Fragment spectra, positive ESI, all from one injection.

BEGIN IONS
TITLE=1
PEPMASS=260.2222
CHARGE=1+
260.2224 100 C14H30NO3+ precursor
106.0864 18 C4H12NO2+ (C10H18O lost)
242.2118 14 C14H28NO2+ (H2O lost)
88.0758 10 C4H10NO+ (C10H20O2 lost)
95.0857 5 C7H11+ (C7H19NO3 lost)
81.0701 3 C6H9+ (C8H21NO3 lost)
137.1327 3 C10H17+ (C4H13NO3 lost)
242.1763 2
97.1013 2 C7H13+ (C7H17NO3 lost)
225.1120 1
179.1066 1
207.1016 1
165.0910 1
END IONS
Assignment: Ion formula C14H30NO3+; adduct and structure open. tR 3.4 min.

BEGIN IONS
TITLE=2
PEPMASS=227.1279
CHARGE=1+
123.0806 100
169.0862 72 C9H13O3+ (C3H6O lost)
109.0649 51 C7H9O+ (C5H10O3 lost)
90.9768 45
121.1014 42 C9H13+ (C3H6O4 lost)
149.0963 38 C10H13O+ (C2H6O3 lost)
191.1068 23 C12H15O2+ (2 H2O lost)
163.1123 20 C11H15O+ (CH2O2 + H2O lost)
135.0807 19 C9H11O+ (C3H8O3 lost)
111.0443 16 C6H7O2+ (C6H12O2 lost)
227.1257 15 C12H19O4+ precursor
209.1167 15 C12H17O3+ (H2O lost)
107.0854 14 C8H11+ (C4H8O4 lost)
113.0600 14 C6H9O2+ (C6H10O2 lost)
167.1070 13 C10H15O2+ (C2H4O2 lost)
151.0754 11 C9H11O2+ (C3H8O2 lost)
145.1017 11 C11H13+ (CH6O4 lost)
167.0708 10 C9H11O3+ (C3H8O lost)
END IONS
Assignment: Ion formula C12H19O4+; adduct and structure open. tR 3.5 min.

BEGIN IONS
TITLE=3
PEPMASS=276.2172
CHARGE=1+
276.2174 100 C14H30NO4+ precursor
106.0864 22 C4H12NO2+ (C10H18O2 lost)
226.1804 14 C13H24NO2+ (CH6O2 lost)
88.0759 12 C4H10NO+ (C10H20O3 lost)
258.2068 8 C14H28NO3+ (H2O lost)
115.0757 5 C6H11O2+ (C8H19NO2 lost)
241.1071 5
244.1916 4 C13H26NO3+ (CH4O lost)
109.1012 3 C8H13+ (C6H17NO4 lost)
135.1170 3 C10H15+ (C4H15NO4 lost)
97.0650 3 C6H9O+ (C8H21NO3 lost)
107.0857 3 C8H11+ (C6H19NO4 lost)
195.1019 2
86.0602 2 C4H8NO+ (C10H22O3 lost)
111.0804 2 C7H11O+ (C7H19NO3 lost)
181.0861 2
213.1122 2
95.0857 2 C7H11+ (C7H19NO4 lost)
END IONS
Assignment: C14H30NO4+; most likely C14H29NO4 as [M+H]+. No structure assigned. tR 3.5 min.

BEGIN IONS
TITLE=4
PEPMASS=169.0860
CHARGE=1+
111.0442 100 C6H7O2+ (C3H6O lost)
109.0650 99 C7H9O+ (C2H4O2 lost)
127.0756 91 C7H11O2+ (C2H2O lost)
123.0806 79
169.0863 68 C9H13O3+ precursor
151.0757 33 C9H11O2+ (H2O lost)
125.1074 28
81.0702 26 C6H9+ (C3H4O3 lost)
95.0493 18 C6H7O+ (C3H6O2 lost)
99.0806 17 C6H11O+ (C3H2O2 lost)
141.0909 15 C8H13O2+ (CO lost)
95.0856 15 C7H11+ (C2H2O3 lost)
124.1122 12
107.0857 11 C8H11+ (CH2O3 lost)
100.1122 11
85.0650 10 C5H9O+ (C4H4O2 lost)
140.1306 10
109.1011 8
END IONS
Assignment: Ion formula C9H13O3+; adduct and structure open. tR 3.5 min.

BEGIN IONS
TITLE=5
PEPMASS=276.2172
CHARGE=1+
276.2173 100 C14H30NO4+ precursor
106.0864 20 C4H12NO2+ (C10H18O2 lost)
88.0759 11 C4H10NO+ (C10H20O3 lost)
258.2068 8 C14H28NO3+ (H2O lost)
135.1169 3 C10H15+ (C4H15NO4 lost)
139.0756 2 C8H11O2+ (C6H19NO2 lost)
97.0649 1 C6H9O+ (C8H21NO3 lost)
183.1018 1
153.1273 1
93.0700 1 C7H9+ (C7H21NO4 lost)
107.0856 1 C8H11+ (C6H19NO4 lost)
95.0857 1 C7H11+ (C7H19NO4 lost)
83.0858 1 C6H11+ (C8H19NO4 lost)
101.0597 1 C5H9O2+ (C9H21NO2 lost)
END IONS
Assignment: C14H30NO4+; most likely C14H29NO4 as [M+H]+. No structure assigned. tR 3.6 min.

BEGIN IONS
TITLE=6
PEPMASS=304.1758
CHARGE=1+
205.1225 100 C13H17O2+ (CH9NO4 lost)
223.1331 51 C13H19O3+ (CH7NO3 lost)
123.0805 47
125.0599 43 C7H9O2+ (C7H17NO4 lost)
183.1022 30 C10H15O3+ (C4H11NO3 lost)
101.0598 27 C5H9O2+
165.0913 19 C10H13O2+ (C4H13NO4 lost)
141.0910 18 C8H13O2+ (C6H13NO4 lost)
269.1375 16
163.1120 15 C11H15O+ (C3H11NO5 lost)
111.1175 14 C8H15+ (C6H11NO6 lost)
127.0755 13 C7H11O2+ (C7H15NO4 lost)
251.1279 13 C14H19O4+ (2 H2O + NH3 lost)
89.0597 13 C4H9O2+
109.0648 12 C7H9O+ (C7H17NO5 lost)
139.0754 10 C8H11O2+ (C6H15NO4 lost)
121.1014 10 C9H13+ (C5H13NO6 lost)
169.0860 10 C9H13O3+ (C5H13NO3 lost)
END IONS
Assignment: C14H26NO6+; most likely C14H22O6 as [M+NH4]+. No structure assigned. tR 3.6 min.

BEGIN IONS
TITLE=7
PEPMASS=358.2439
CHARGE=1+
89.0599 100 C4H9O2+
133.0861 57 C6H13O3+
341.2184 23 C15H33O8+ (NH3 lost)
283.1747 20 C12H27O7+ (C3H9NO lost)
177.1122 17 C8H17O4+ (C7H19NO4 lost)
340.2486 10
87.0439 8 C4H7O2+
239.1492 6 C10H23O6+ (C5H13NO2 lost)
END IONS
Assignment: C15H36NO8+; most likely C15H32O8 as [M+NH4]+. No structure assigned. Class: Organooxygen compounds. tR 3.6 min.
Possible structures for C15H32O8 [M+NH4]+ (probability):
  0.30 COCCOCCOCCOCCOCCOCCOCCO
  0.19 OCCCOCCOCCOCCOCCOCCOCCO
  0.17 CC(O)COCCOCCOCCOCCOCCOCCO
  0.03 CC(CO)OCCOCCOCCOCCOCCOCCO (in silico)
  0.31 something else

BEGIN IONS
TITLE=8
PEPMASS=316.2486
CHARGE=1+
316.2488 100 C17H34NO4+ precursor
298.2381 24 C17H32NO3+ (H2O lost)
106.0865 11 C4H12NO2+
88.0759 10 C4H10NO+
85.0650 5 C5H9O+
135.1168 4 C10H15+ (C7H19NO4 lost)
95.0857 3 C7H11+
153.1278 2 C10H17O+ (C7H17NO3 lost)
81.0701 2 C6H9+
113.0597 2 C6H9O2+
93.0698 2 C7H9+
119.0854 2 C9H11+ (C8H23NO4 lost)
107.0855 2 C8H11+
175.1487 1
97.0649 1 C6H9O+
99.0439 1 C5H7O2+
83.0858 1 C6H11+
281.1388 1
END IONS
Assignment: Ion formula C17H34NO4+; adduct and structure open. tR 3.7 min.

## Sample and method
Source given for the study: Ocean Environmental Samples
Instrument: Q Exactive
Run details: method: Q Exactive LC-MS
Data set: 220420 PlumesBlooms EnvMetabOrbi
Keywords: Ocean
